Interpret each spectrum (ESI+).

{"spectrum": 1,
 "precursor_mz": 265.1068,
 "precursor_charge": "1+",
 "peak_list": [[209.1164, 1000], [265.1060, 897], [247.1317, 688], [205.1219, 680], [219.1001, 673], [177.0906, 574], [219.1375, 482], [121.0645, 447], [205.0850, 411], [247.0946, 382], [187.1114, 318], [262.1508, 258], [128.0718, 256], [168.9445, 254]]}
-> Ion formula C14H17O5+; adduct and structure open. Eluted at 0.1 min.
Peaks: 121.0645 C8H9O+; 177.0906 C11H13O2+ loss of C3H4O3; 187.1114 C13H15O+ loss of CH2O4; 205.0850 C12H13O3+ loss of C2H4O2; 209.1164 C12H17O3+ loss of C2O2; 219.1001 C13H15O3+ loss of CH2O2; 247.0946 C14H15O4+ loss of H2O; 265.1060 C14H17O5+ (precursor)
Ranked candidates for C14H16O5 [M+H]+: 0.17 Infectopyrone, COc1cc(C(C)=CC(C)=CC(=O)O)oc(=O)c1C; 0.09 COC1=CC(=O)C2CC=CC(CC(=O)O)C2(C)C1=O; 0.74 none of these

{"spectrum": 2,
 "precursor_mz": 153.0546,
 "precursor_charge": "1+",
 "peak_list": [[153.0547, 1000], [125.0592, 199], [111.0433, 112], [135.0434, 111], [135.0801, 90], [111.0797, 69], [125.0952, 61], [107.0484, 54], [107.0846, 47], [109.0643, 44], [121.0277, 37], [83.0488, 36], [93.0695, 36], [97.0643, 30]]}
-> Ion formula C8H9O3+; adduct and structure open. Eluted at 0.4 min.
Peaks: 83.0488 C5H7O+ loss of C3H2O2; 97.0643 C6H9O+ loss of C2O2; 107.0484 C7H7O+ loss of CH2O2; 109.0643 C7H9O+ loss of CO2; 111.0433 C6H7O2+ loss of C2H2O; 121.0277 C7H5O2+ loss of CH4O; 125.0592 C7H9O2+ loss of CO; 135.0434 C8H7O2+ loss of H2O; 153.0547 C8H9O3+ (precursor)

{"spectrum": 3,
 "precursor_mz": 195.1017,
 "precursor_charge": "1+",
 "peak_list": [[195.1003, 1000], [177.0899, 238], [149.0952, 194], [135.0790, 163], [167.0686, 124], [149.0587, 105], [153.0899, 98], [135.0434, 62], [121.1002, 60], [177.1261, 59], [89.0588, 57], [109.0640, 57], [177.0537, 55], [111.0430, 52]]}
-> Ion C11H15O3+, likely [M+H]+ of C11H14O3; structure open. Eluted at 0.5 min.
Peaks: 109.0640 C7H9O+ loss of C4H6O2; 111.0430 C6H7O2+ loss of C5H8O; 121.1002 C9H13+ loss of C2H2O3; 135.0434 C8H7O2+ loss of C3H8O; 135.0790 C9H11O+ loss of C2H4O2; 149.0587 C9H9O2+ loss of C2H6O; 149.0952 C10H13O+ loss of CH2O2; 153.0899 C9H13O2+ loss of C2H2O; 177.0899 C11H13O2+ loss of H2O; 195.1003 C11H15O3+ (precursor)

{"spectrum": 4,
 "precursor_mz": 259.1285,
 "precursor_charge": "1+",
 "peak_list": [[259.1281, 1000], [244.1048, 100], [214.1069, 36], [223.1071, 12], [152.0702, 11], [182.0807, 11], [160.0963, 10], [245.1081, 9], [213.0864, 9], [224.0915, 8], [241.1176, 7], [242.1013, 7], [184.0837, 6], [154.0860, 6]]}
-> Ion formula probably C11H19N2O5+. Eluted at 0.7 min.
Peaks: 152.0702 C8H10NO2+; 154.0860 C8H12NO2+; 160.0963 C7H14NO3+ loss of C4H5NO2; 182.0807 C9H12NO3+ loss of C2H7NO2; 213.0864 C9H13N2O4+ loss of C2H6O; 214.1069 C10H16NO4+ loss of CH3NO; 223.1071 C11H15N2O3+ loss of 2 H2O; 224.0915 C11H14NO4+ loss of H2O + NH3; 241.1176 C11H17N2O4+ loss of H2O; 242.1013 C11H16NO5+ loss of NH3; 244.1048 C10H16N2O5+•; 259.1281 C11H19N2O5+ (precursor)

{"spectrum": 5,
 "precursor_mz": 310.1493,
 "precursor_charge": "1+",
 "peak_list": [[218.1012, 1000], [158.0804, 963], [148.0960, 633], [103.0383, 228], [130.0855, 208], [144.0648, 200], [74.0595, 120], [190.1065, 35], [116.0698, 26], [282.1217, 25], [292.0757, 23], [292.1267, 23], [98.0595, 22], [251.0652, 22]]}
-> Ion C12H24NO8+, likely [M+H]+ of C12H23NO8; structure open. Eluted at 0.9 min.
Peaks: 74.0595 C3H8NO+; 103.0383 C4H7O3+; 130.0855 C6H12NO2+; 144.0648 C6H10NO3+; 148.0960 C6H14NO3+; 158.0804 C7H12NO3+; 218.1012 C9H16NO5+ loss of C3H8O3
Ranked candidates for C12H23NO8 [M+H]+: 0.07 COC1OC(CC2(CO)NCC(O)C2O)C(O)C(O)C1O; 0.05 COC1OC(CN2CC(O)C(O)C2CO)C(O)C(O)C1O; 0.88 none of these

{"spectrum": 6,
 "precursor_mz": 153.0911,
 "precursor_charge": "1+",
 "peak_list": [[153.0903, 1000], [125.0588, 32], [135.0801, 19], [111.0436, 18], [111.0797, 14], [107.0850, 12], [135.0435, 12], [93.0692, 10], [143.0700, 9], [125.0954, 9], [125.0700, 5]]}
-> Ion formula C9H13O2+; adduct and structure open. Eluted at 1.1 min.
Peaks: 93.0692 C7H9+ loss of C2H4O2; 107.0850 C8H11+ loss of CH2O2; 111.0436 C6H7O2+ loss of C3H6; 111.0797 C7H11O+ loss of C2H2O; 125.0588 C7H9O2+ loss of C2H4; 125.0954 C8H13O+ loss of CO; 135.0801 C9H11O+ loss of H2O; 153.0903 C9H13O2+ (precursor)

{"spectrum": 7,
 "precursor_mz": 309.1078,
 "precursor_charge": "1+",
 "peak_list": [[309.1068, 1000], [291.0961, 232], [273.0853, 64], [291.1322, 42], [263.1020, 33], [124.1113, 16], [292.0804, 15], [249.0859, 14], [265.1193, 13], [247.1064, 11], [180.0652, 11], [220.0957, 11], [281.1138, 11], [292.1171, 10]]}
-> Ion formula C14H17N2O6+; adduct and structure open. Eluted at 1.1 min.
Peaks: 124.1113 C8H14N+; 180.0652 C9H10NO3+; 220.0957 C12H14NO3+ loss of C2H3NO3; 247.1064 C13H15N2O3+ loss of CH2O3; 249.0859 C12H13N2O4+ loss of C2H4O2; 263.1020 C13H15N2O4+ loss of CH2O2; 273.0853 C14H13N2O4+ loss of 2 H2O; 291.0961 C14H15N2O5+ loss of H2O; 292.0804 C14H14NO6+ loss of NH3; 309.1068 C14H17N2O6+ (precursor)
Ranked candidates: 0.21 Indicaxanthin, O=C([O-])C1=CC(=CC=[N+]2CCCC2C(=O)O)CC(C(=O)O)N1 as [M+H]+; 0.04 O=C(O)C1=NC(C(=O)O)CC(C=CNC(CCCO)C(=O)O)=C1 as [M+H-H2O]+; 0.75 none of these

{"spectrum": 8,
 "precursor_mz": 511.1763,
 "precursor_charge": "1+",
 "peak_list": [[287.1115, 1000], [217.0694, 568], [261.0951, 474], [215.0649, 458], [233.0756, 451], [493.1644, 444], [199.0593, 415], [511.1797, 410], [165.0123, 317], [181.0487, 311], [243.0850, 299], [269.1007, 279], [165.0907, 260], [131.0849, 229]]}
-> The ion is best explained as C19H22F3N10O4+. Eluted at 1.2 min.
Peaks: 131.0849 C10H11+; 181.0487 C9H9O4+; 493.1644 C19H20F3N10O3+ loss of H2O; 511.1797 C19H22F3N10O4+ (precursor)

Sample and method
Source given for the study: environmental samples
Instrument: LTQ Orbitrap Elite
Material: seawater or river water
Extract: PPL solid-phase extraction
Method: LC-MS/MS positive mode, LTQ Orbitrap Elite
Latitude and longitude as deposited: 32.87 N, 117.26 W
Setting: surf zone
Data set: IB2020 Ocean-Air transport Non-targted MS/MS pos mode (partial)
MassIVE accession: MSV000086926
